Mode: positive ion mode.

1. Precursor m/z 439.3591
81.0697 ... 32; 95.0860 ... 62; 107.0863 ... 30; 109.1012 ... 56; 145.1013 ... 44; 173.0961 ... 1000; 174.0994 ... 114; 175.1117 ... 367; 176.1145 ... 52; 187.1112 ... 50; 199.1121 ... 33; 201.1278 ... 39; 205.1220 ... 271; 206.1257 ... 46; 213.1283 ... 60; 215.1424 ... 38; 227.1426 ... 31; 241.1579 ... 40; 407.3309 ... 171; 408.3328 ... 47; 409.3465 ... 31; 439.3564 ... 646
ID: The ion is C30H47O2+. Class: Steroids and steroid derivatives. tR 17.4 min.
Assigned peaks: 439.3564 C30H47O2+ (precursor); 407.3309 C29H43O+ loss of CH4O; 213.1283 C15H17O+; 205.1220 C13H17O2+; 187.1112 C13H15O+; 175.1117 C12H15O+; 173.0961 C12H13O+; 145.1013 C11H13+; 109.1012 C8H13+; 95.0860 C7H11+
Ranked candidates for C30H46O2 [M+H]+: COC1CCC2(C)C(=CC(=O)C3=C2CCC2(C)C3CCC2C(C)CCC(C)C2CC2C)C1 (in silico) 0.08; CCC(C=CC(C)C1CCC2C3=C(CCC21C)C1(C)CCC(OC)CC1=CC3=O)C(C)C (in silico) 0.03; not listed 0.89

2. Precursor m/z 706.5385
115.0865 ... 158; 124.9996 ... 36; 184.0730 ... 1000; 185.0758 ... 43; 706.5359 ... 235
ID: Lipid PC 30:0 (C38H76NO8P, [M+H]+); chains and positions are not fixed. tR 24.7 min.
Assigned peaks: 706.5359 C38H77NO8P+ (precursor); 184.0730 C5H15NO4P+

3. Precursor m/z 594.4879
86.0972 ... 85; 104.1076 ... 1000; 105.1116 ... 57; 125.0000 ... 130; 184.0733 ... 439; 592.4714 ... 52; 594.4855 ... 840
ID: Ion C32H69NO6P+, likely [M+H]+ of C32H68NO6P; structure open. tR 16.9 min.
Assigned peaks: 594.4855 C32H69NO6P+ (precursor); 184.0733 C5H15NO4P+; 125.0000 C2H6O4P+; 104.1076 C5H14NO+; 86.0972 C5H12N+

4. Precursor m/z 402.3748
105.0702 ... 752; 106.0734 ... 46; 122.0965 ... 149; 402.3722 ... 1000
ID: The ion is C27H48NO+. Class: Fatty Acyls. tR 17.6 min.
Assigned peaks: 402.3722 C27H48NO+ (precursor); 122.0965 C8H12N+; 105.0702 C8H9+

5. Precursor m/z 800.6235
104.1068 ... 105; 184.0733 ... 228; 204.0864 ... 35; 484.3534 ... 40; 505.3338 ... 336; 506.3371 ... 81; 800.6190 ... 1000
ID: No confident match or formula. tR 18.0 min.

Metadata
Organism: Verongula (sponge)
Preparation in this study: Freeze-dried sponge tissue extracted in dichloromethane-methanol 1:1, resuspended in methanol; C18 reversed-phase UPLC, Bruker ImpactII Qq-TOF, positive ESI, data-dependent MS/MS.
Method: C18 reversed phase, positive ESI, Bruker ImpactII Qq-TOF
Material: frozen sponge tissue
Extract: dichloromethane-methanol (1:1)
Project: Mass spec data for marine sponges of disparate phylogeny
